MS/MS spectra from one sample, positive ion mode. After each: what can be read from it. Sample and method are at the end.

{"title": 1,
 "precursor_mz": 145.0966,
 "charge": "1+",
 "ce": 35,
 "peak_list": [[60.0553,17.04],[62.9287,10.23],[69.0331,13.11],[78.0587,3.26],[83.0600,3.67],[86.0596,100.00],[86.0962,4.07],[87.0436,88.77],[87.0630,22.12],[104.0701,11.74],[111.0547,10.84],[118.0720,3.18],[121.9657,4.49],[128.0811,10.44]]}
C6H13N2O2+; most likely C6H12N2O2 as [M+H]+. No structure assigned. Likely class: Carboxylic acids and derivatives. Estimated probability 0.93. Eluted at 7.5 min.
Possible structures for C6H12N2O2 [M+H]+ (probability): CC(N)=NCCCC(=O)O (in silico): 22% | other: 78%
Peak assignments: 111.0547 C5H7N2O+ | 104.0701 C4H10NO2+ | 87.0436 C4H7O2+ | 86.0962 C5H12N+ | 86.0596 C4H8NO+ | 69.0331 C4H5O+

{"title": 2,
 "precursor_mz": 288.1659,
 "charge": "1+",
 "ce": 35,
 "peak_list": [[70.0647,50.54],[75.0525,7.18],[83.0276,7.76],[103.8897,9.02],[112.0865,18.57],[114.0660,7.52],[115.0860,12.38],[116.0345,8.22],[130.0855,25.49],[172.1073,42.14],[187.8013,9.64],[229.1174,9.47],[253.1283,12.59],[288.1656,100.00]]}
C11H22N5O4+; most likely C11H21N5O4 as [M+H]+. No structure assigned. Likely class: Carboxylic acids and derivatives. Estimated probability 0.93. Eluted at 7.0 min.
Peak assignments: 288.1656 precursor | 253.1283 C11H17N4O3+ | 229.1174 C10H17N2O4+ | 172.1073 C7H14N3O2+ | 130.0855 C6H12NO2+ | 116.0345 C4H6NO3+ | 115.0860 C5H11N2O+ | 114.0660 C4H8N3O+ | 112.0865 C5H10N3+ | 70.0647 C4H8N+

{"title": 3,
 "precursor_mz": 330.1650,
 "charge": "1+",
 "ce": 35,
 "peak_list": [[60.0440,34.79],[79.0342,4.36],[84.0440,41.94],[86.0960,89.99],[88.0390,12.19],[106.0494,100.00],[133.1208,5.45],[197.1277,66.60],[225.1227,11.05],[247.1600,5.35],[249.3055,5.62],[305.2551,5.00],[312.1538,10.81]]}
Composition C14H24N3O6+; not identified further. Likely class: Carboxylic acids and derivatives. Estimated probability 1.00. Eluted at 7.1 min.
Possible structures (probability): Glu-Leu-Ser, CC(C)CC(NC(=O)C(N)CCC(=O)O)C(=O)NC(CO)C(=O)O as [M+H-H2O]+: 12% | CC(C)CC(NC(=O)C1CCC(=O)N1)C(=O)NC(CO)C(=O)O as [M+H]+ (in silico): 7% | Glu-Ile-Ser, CCC(C)C(NC(=O)C(N)CCC(=O)O)C(=O)NC(CO)C(=O)O as [M+H-H2O]+: 4% | other: 77%
Peak assignments: 312.1538 C14H22N3O5+ | 225.1227 C11H17N2O3+ | 197.1277 C10H17N2O2+ | 133.1208 C7H17O2+ | 106.0494 C3H8NO3+ | 88.0390 C3H6NO2+ | 86.0960 C5H12N+ | 84.0440 C4H6NO+ | 60.0440 C2H6NO+

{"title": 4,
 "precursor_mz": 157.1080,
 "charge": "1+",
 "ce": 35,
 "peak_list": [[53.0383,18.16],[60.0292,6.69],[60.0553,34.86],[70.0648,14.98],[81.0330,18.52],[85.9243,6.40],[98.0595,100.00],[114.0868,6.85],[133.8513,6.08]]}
C6H13N4O+; most likely C6H12N4O as [M+H]+. No structure assigned. Estimated probability 0.96. Eluted at 6.9 min.
Peak assignments: 98.0595 C5H8NO+ | 70.0648 C4H8N+ | 53.0383 C4H5+

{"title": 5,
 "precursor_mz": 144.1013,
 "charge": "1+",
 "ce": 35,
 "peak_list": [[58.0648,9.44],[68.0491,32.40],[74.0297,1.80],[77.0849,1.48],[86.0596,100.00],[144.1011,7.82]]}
Composition C7H14NO2+; not identified further. Estimated probability 1.00. Eluted at 6.8 min.
Peak assignments: 144.1011 precursor | 86.0596 C4H8NO+ | 68.0491 C4H6N+ | 58.0648 C3H8N+

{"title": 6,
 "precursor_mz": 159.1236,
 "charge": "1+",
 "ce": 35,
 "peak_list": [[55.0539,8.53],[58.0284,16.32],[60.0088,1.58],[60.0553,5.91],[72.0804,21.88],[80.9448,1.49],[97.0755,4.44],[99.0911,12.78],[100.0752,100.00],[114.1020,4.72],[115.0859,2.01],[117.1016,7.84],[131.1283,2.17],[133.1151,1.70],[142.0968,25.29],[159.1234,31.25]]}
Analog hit: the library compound | CCCCC(=O)NCCCCN=C(N)N | [M+H]+ | delta -56.0626 | -C4H8. Formula C6H14N4O, [M+H]+. The link is tentative. Eluted at 7.5 min.
Peak assignments: 159.1234 precursor | 142.0968 C6H12N3O+ | 117.1016 C5H13N2O+ | 115.0859 C5H11N2O+ | 114.1020 C5H12N3+ | 100.0752 C5H10NO+ | 99.0911 C5H11N2+ | 97.0755 C5H9N2+ | 72.0804 C4H10N+ | 58.0284 C2H4NO+

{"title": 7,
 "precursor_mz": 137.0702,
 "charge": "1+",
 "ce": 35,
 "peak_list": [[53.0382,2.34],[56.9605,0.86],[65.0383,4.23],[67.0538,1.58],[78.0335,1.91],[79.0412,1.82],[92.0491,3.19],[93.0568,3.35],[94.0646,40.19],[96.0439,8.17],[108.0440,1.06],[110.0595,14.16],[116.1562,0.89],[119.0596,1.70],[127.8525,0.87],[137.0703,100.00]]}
1-Methylnicotinamide, C7H9N2O, [M]+, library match (level 2). SMILES C[n+]1cccc(C(N)=O)c1. Belongs to Pyridines and derivatives. Eluted at 7.3 min.
Peak assignments: 137.0703 precursor | 119.0596 C7H7N2+ | 110.0595 C6H8NO+ | 108.0440 C6H6NO+ | 96.0439 C5H6NO+ | 94.0646 C6H8N+ | 92.0491 C6H6N+ | 78.0335 C5H4N+ | 67.0538 C5H7+ | 65.0383 C5H5+ | 53.0382 C4H5+

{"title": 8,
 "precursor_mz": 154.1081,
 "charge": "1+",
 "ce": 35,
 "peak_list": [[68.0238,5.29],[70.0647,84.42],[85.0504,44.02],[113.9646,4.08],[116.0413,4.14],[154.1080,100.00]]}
C6H12N5+; most likely C6H11N5 as [M+H]+. No structure assigned. Estimated probability 0.99. Eluted at 6.8 min.
Possible structures for C6H11N5 [M+H]+ (probability): 6-propyl-1,3,5-triazine-2,4-diamine, CCCc1nc(N)nc(N)n1: 6% | 6-propan-2-yl-1,3,5-triazine-2,4-diamine, CC(C)c1nc(N)nc(N)n1: 5% | other: 89%
Peak assignments: 154.1080 precursor | 70.0647 C4H8N+

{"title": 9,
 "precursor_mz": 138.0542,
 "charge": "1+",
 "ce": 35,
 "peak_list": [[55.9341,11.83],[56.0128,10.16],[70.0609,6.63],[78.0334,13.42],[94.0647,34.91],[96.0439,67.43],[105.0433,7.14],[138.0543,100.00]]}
Composition C7H8NO2+; not identified further. Likely class: Pyridines and derivatives. Estimated probability 1.00. Eluted at 7.1 min.
Peak assignments: 138.0543 precursor | 96.0439 C5H6NO+ | 94.0647 C6H8N+ | 78.0334 C5H4N+ | 56.0128 C2H2NO+

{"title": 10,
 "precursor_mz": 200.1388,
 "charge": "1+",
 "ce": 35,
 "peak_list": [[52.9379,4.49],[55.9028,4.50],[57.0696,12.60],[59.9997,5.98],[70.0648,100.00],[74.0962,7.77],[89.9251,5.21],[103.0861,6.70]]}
C9H18N3O2+; most likely C9H17N3O2 as [M+H]+. No structure assigned. Likely class: Carboxylic acids and derivatives. Estimated probability 0.96. Eluted at 7.5 min.
Possible structures for C9H17N3O2 [M+H]+ (probability): CNC(=O)C(C)NC(=O)C1CCCN1 (in silico): 20% | other: 80%
Peak assignments: 103.0861 C4H11N2O+ | 74.0962 C4H12N+ | 70.0648 C4H8N+ | 57.0696 C4H9+

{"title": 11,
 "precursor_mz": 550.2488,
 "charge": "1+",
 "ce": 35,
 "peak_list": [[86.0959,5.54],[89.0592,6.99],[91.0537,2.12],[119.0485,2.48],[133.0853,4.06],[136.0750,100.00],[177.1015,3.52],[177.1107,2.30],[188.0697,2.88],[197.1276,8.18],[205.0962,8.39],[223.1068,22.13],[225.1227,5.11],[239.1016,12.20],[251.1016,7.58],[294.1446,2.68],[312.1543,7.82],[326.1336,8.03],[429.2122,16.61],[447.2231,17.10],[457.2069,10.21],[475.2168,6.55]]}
C25H36N5O9+; most likely C25H35N5O9 as [M+H]+. No structure assigned. Likely class: Polypeptides. Estimated probability 0.97. Eluted at 7.4 min.
Possible structures for C25H35N5O9 [M+H]+ (probability): CC(C)CC(NC(=O)C1CCC(=O)N1)C(=O)NC(CO)C(=O)NC(Cc1ccc(O)cc1)C(=O)NCC(=O)O (in silico): 12% | CCC(C)C(NC(=O)C1CCC(=O)N1)C(=O)NC(CO)C(=O)NC(Cc1ccc(O)cc1)C(=O)NCC(=O)O (in silico): 4% | other: 84%
Peak assignments: 475.2168 C23H31N4O7+ | 457.2069 C23H29N4O6+ | 326.1336 C14H20N3O6+ | 312.1543 C14H22N3O5+ | 251.1016 C12H15N2O4+ | 239.1016 C11H15N2O4+ | 225.1227 C11H17N2O3+ | 223.1068 C11H15N2O3+ | 205.0962 C11H13N2O2+ | 197.1276 C10H17N2O2+ | 136.0750 C8H10NO+ | 133.0853 C6H13O3+ | 89.0592 C4H9O2+ | 86.0959 C5H12N+

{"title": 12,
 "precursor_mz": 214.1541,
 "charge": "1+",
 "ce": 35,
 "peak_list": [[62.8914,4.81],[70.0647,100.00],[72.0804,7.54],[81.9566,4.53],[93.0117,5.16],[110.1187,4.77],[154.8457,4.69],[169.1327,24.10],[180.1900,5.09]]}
C10H20N3O2+; most likely C10H19N3O2 as [M+H]+. No structure assigned. Likely class: Carboxylic acids and derivatives. Estimated probability 0.96. Eluted at 6.9 min.
Peak assignments: 169.1327 C9H17N2O+ | 72.0804 C4H10N+ | 70.0647 C4H8N+

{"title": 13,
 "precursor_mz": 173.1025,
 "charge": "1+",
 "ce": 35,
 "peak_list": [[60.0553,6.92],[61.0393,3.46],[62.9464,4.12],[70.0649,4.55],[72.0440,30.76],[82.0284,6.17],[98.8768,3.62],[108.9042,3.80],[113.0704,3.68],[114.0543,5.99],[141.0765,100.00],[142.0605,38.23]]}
Composition C6H13N4O2+; not identified further. Estimated probability 0.99. Eluted at 7.4 min.
Peak assignments: 142.0605 C5H8N3O2+ | 141.0765 C5H9N4O+ | 114.0543 C5H8NO2+ | 82.0284 C4H4NO+ | 72.0440 C3H6NO+ | 70.0649 C4H8N+

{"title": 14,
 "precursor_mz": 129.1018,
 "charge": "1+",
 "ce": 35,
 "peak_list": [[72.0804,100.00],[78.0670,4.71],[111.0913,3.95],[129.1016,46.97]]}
Composition C6H13N2O+; not identified further. Estimated probability 0.99. Eluted at 7.5 min.
Peak assignments: 129.1016 precursor | 72.0804 C4H10N+

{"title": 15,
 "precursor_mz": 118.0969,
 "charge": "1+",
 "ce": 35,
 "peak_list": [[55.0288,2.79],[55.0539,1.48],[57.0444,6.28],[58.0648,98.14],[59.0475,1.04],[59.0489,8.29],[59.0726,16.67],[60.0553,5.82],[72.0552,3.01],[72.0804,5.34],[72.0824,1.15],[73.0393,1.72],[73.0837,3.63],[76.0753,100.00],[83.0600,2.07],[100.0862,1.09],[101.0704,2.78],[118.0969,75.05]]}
C4H12N3O+; most likely C4H11N3O as [M+H]+. No structure assigned. Likely class: Organonitrogen compounds. Estimated probability 0.99. Eluted at 7.3 min.
Possible structures for C4H11N3O [M+H]+ (probability): 2-(3-hydroxypropyl)guanidine, N=C(N)NCCCO: 44% | other: 56%
Peak assignments: 118.0969 precursor | 76.0753 C3H10NO+ | 59.0489 C3H7O+ | 58.0648 C3H8N+ | 57.0444 C2H5N2+

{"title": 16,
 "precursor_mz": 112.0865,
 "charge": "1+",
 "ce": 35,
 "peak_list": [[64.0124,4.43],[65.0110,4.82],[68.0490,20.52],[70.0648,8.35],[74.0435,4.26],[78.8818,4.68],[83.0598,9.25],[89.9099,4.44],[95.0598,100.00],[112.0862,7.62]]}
Composition C5H10N3+; not identified further. Possibly formed in the source. Estimated probability 1.00. Eluted at 7.4 min.
Peak assignments: 112.0862 precursor | 95.0598 C5H7N2+ | 83.0598 C4H7N2+ | 70.0648 C4H8N+ | 68.0490 C4H6N+

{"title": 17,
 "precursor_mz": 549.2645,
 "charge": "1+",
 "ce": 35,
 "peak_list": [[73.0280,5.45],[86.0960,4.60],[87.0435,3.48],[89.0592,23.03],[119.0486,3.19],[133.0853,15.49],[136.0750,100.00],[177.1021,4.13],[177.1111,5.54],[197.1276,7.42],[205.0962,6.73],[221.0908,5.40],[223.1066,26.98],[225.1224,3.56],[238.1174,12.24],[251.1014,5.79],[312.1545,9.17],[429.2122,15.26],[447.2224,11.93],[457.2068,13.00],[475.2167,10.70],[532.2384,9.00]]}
C25H37N6O8+; most likely C25H36N6O8 as [M+H]+. No structure assigned. Likely class: Polypeptides. Estimated probability 0.90. Eluted at 6.8 min.
Peak assignments: 532.2384 C25H34N5O8+ | 475.2167 C23H31N4O7+ | 457.2068 C23H29N4O6+ | 447.2224 C22H31N4O6+ | 312.1545 C14H22N3O5+ | 251.1014 C12H15N2O4+ | 238.1174 C11H16N3O3+ | 223.1066 C11H15N2O3+ | 221.0908 C11H13N2O3+ | 205.0962 C11H13N2O2+ | 197.1276 C10H17N2O2+ | 177.1111 C8H17O4+ | 177.1021 C10H13N2O+ | 136.0750 C8H10NO+ | 133.0853 C6H13O3+ | 89.0592 C4H9O2+ | 86.0960 C5H12N+ | 73.0280 C3H5O2+

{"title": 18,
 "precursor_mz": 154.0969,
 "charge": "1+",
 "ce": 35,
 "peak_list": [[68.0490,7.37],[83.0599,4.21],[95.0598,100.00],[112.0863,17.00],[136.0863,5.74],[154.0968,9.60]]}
N-Acetylhistamine, C7H11N3O, [M+H]+, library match (level 2). SMILES CC(O)=NCCc1cnc[nH]1. Class: Organic acids and derivatives / Carboxylic acids and derivatives. Eluted at 7.4 min.
Peak assignments: 154.0968 precursor | 136.0863 C7H10N3+ | 112.0863 C5H10N3+ | 95.0598 C5H7N2+ | 83.0599 C4H7N2+ | 68.0490 C4H6N+

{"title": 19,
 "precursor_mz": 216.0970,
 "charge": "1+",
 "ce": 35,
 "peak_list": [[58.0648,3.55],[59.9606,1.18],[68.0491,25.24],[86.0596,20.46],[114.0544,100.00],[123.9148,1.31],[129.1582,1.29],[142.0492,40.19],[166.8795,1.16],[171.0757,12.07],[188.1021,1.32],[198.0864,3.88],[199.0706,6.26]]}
C8H14N3O4+; most likely C8H13N3O4 as [M+H]+. No structure assigned. Likely class: Carboxylic acids and derivatives. Estimated probability 0.99. Eluted at 6.7 min.
Possible structures for C8H13N3O4 [M+H]+ (probability): NC(=O)CNC(=O)C1CC(O)CN1C=O (in silico): 12% | NC(=O)CNC(=O)CN1CC(O)CC1=O: 4% | other: 84%
Peak assignments: 199.0706 C8H11N2O4+ | 171.0757 C7H11N2O3+ | 142.0492 C6H8NO3+ | 114.0544 C5H8NO2+ | 86.0596 C4H8NO+ | 68.0491 C4H6N+

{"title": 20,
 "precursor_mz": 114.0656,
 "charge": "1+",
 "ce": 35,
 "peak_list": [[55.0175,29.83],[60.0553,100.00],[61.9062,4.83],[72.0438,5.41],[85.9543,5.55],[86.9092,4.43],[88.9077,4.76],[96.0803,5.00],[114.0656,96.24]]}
C4H8N3O+; most likely C4H7N3O as [M+H]+. No structure assigned. Likely class: Carboxylic acids and derivatives. Estimated probability 0.98. Eluted at 6.8 min.
Possible structures for C4H7N3O [M+H]+ (probability): N-(diaminomethylidene)prop-2-enamide, C=CC(=O)N=C(N)N: 25% | other: 75%
Peak assignments: 114.0656 precursor | 72.0438 C3H6NO+ | 55.0175 C3H3O+

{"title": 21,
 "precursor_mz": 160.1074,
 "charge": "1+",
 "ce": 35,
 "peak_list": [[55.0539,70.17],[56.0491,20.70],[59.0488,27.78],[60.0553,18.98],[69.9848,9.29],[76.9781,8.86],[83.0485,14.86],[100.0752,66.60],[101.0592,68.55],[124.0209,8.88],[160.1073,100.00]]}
C6H14N3O2+; most likely C6H13N3O2 as [M+H]+. No structure assigned. Estimated probability 0.98. Eluted at 6.8 min.
Possible structures for C6H13N3O2 [M+H]+ (probability): delta-guanidinovaleric acid, N=C(N)NCCCCC(=O)O: 31% | other: 69%
Peak assignments: 160.1073 precursor | 101.0592 C5H9O2+ | 100.0752 C5H10NO+ | 83.0485 C5H7O+ | 59.0488 C3H7O+ | 56.0491 C3H6N+ | 55.0539 C4H7+

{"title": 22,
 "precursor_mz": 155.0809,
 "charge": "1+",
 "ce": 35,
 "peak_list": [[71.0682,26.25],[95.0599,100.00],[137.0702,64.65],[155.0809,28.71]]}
C7H11N2O2+; most likely C7H10N2O2 as [M+H]+. No structure assigned. Estimated probability 0.97. Eluted at 6.9 min.
Peak assignments: 155.0809 precursor | 137.0702 C7H9N2O+ | 95.0599 C5H7N2+

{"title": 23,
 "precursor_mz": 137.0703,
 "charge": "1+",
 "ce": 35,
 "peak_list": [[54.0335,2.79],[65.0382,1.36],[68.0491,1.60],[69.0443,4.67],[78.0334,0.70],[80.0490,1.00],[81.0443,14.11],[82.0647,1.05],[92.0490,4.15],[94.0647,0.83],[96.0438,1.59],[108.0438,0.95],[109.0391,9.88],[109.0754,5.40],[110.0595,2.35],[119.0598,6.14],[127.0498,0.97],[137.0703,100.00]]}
Composition C7H9N2O+; not identified further. Estimated probability 1.00. Eluted at 6.8 min.
Peak assignments: 137.0703 precursor | 119.0598 C7H7N2+ | 110.0595 C6H8NO+ | 109.0754 C6H9N2+ | 109.0391 C5H5N2O+ | 108.0438 C6H6NO+ | 96.0438 C5H6NO+ | 94.0647 C6H8N+ | 92.0490 C6H6N+ | 82.0647 C5H8N+ | 81.0443 C4H5N2+ | 80.0490 C5H6N+ | 78.0334 C5H4N+ | 69.0443 C3H5N2+ | 68.0491 C4H6N+ | 65.0382 C5H5+ | 54.0335 C3H4N+

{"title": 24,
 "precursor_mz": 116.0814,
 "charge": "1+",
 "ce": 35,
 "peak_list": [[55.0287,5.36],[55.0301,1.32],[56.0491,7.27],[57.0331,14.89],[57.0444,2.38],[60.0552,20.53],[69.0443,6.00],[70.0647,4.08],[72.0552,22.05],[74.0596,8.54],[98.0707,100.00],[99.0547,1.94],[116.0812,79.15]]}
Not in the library, but it fragments like 3-Guanidinopropionic acid (N=C(N)NCCC(=O)O) offset by -15.9949 = -O. Formula C4H9N3O, [M+H]+. The scaffold is a hypothesis. Eluted at 7.4 min.
Peak assignments: 116.0812 precursor | 99.0547 C4H7N2O+ | 98.0707 C4H8N3+ | 74.0596 C3H8NO+ | 57.0444 C2H5N2+ | 57.0331 C3H5O+ | 56.0491 C3H6N+

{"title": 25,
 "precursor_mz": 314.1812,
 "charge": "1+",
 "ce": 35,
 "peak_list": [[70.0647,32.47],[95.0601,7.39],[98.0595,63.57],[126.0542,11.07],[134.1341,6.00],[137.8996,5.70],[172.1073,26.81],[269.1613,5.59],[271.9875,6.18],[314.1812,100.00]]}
C13H24N5O4+; most likely C13H23N5O4 as [M+H]+. No structure assigned. Likely class: Carboxylic acids and derivatives. Estimated probability 0.96. Eluted at 6.7 min.
Possible structures for C13H23N5O4 [M+H]+ (probability): COC(=O)C(CCCN=C(N)N)NC(=O)C1CCCN1C=O (in silico): 15% | other: 85%
Peak assignments: 314.1812 precursor | 172.1073 C7H14N3O2+ | 126.0542 C6H8NO2+ | 98.0595 C5H8NO+ | 95.0601 C5H7N2+ | 70.0647 C4H8N+

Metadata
Species: Homo sapiens
MS platform: Obitrap ID-X Tribrid
Study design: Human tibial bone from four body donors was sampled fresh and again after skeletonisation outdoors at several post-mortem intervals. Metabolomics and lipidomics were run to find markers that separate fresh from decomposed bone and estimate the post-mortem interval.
Decomposition stage: Fresh
Material: tibial bone
Method: HILIC, positive ESI, metabolomics
Time: 2-10 days (fresh, pre-placement)
Clinical group: deceased body donor
Dataset: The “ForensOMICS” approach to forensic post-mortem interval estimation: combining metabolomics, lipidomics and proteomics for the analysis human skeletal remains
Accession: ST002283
